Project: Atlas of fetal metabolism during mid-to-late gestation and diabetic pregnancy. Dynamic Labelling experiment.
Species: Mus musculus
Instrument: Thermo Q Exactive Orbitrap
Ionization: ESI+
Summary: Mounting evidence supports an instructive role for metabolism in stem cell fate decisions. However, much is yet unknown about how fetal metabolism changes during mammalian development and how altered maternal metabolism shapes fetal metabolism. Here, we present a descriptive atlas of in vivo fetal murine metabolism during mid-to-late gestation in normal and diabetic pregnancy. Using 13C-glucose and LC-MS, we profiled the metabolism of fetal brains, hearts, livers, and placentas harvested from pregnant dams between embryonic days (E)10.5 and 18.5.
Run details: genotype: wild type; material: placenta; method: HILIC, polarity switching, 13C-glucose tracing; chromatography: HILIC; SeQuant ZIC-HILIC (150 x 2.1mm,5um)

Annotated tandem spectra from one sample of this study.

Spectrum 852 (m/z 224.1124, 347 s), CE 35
62.061: 50 "C2H8NO+"
74.061: 33 "C3H8NO+"
85.029: 23 "C4H5O2+"
86.061: 100 "C4H8NO+"
97.029: 20 "C5H5O2+"
103.039: 19 "C4H7O3+"
104.071: 80 "C4H10NO2+"
127.039: 9 "C6H7O3+"
128.071: 18 "C6H10NO2+"
140.071: 10 "C7H10NO2+"
158.081: 14 "C7H12NO3+"
170.081: 10 "C8H12NO3+"
188.092: 45 "C8H14NO4+"
206.102: 25 "C8H16NO5+"
Result: Likely formula C8H17NO6 ([M+H]+, ion C8H18NO6+). Class: Organooxygen compounds. (p = 0.99).
Candidates for C8H17NO6 [M+H]+, with the chance of each: 3-(2-hydroxyethylamino)-6-(hydroxymethyl)oxane-2,4,5-triol, OCCNC1C(O)OC(CO)C(O)C1O 12%; 2-(2-hydroxyethylamino)-6-(hydroxymethyl)oxane-3,4,5-triol, OCCNC1OC(CO)C(O)C(O)C1O 11%; O=CC(NCCO)C(O)C(O)C(O)CO (in silico) 7%; 2-aminoethyl beta-glucoside, NCCOC1OC(CO)C(O)C(O)C1O 5%; 3-(2-aminoethoxy)-6-(hydroxymethyl)oxane-2,4,5-triol, NCCOC1C(O)OC(CO)C(O)C1O 3%; something else 62%

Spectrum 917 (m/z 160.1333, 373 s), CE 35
59.050: 1
60.082: 19 "C3H10N+"
83.050: 7 "C5H7O+"
101.060: 45 "C5H9O2+"
160.133: 100 "precursor"
Result: Composition C8H18NO2+; not identified further. (p = 1.00)

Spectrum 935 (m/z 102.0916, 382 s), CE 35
56.050: 2 "C3H6N+"
58.066: 18 "C3H8N+"
59.074: 17
74.061: 1 "C3H8NO+"
84.053: 1
91.108: 1
102.092: 100 "precursor"
Result: Composition C5H12NO+; not identified further. Class: Organonitrogen compounds. (p = 0.97)

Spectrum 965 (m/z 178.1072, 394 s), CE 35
60.045: 25 "C2H6NO+"
76.040: 52 "C2H6NO2+"
85.029: 44 "C4H5O2+"
88.040: 100 "C3H6NO2+"
97.029: 33 "C5H5O2+"
115.039: 19 "C5H7O3+"
117.054: 15 "C5H9O3+"
127.039: 19
134.081: 39 "C5H12NO3+"
144.066: 28 "C6H10NO3+"
169.142: 17
Result: Tentative composition C7H16NO4+. (p = 0.84)

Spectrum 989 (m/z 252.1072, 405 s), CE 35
85.029: 41 "C4H5O2+"
86.061: 100 "C4H8NO+"
90.055: 73 "C3H8NO2+"
97.029: 31 "C5H5O2+"
102.055: 25 "C4H8NO2+"
103.039: 9 "C4H7O3+"
104.108: 28 "C5H14NO+"
127.039: 12 "C6H7O3+"
132.066: 53 "C5H10NO3+"
143.058: 21
168.066: 9 "C8H10NO3+"
170.081: 26 "C8H12NO3+"
188.092: 38 "C8H14NO4+"
216.087: 45 "C9H14NO5+"
Result: Likely formula C9H17NO7 ([M+H]+, ion C9H18NO7+). (p = 0.99).
Candidates for C9H17NO7 [M+H]+, with the chance of each: CC(NC(C=O)C(O)C(O)C(O)CO)C(=O)O 10%; N-(1-deoxy-fructopyranos-1-yl)-alanine betaine, CC(NCC1(O)OCC(O)C(O)C1O)C(=O)O 6%; N-(1-Deoxy-1-fructosyl)alanine, CC(NCC1(O)OC(CO)C(O)C1O)C(=O)O 5%; something else 79%
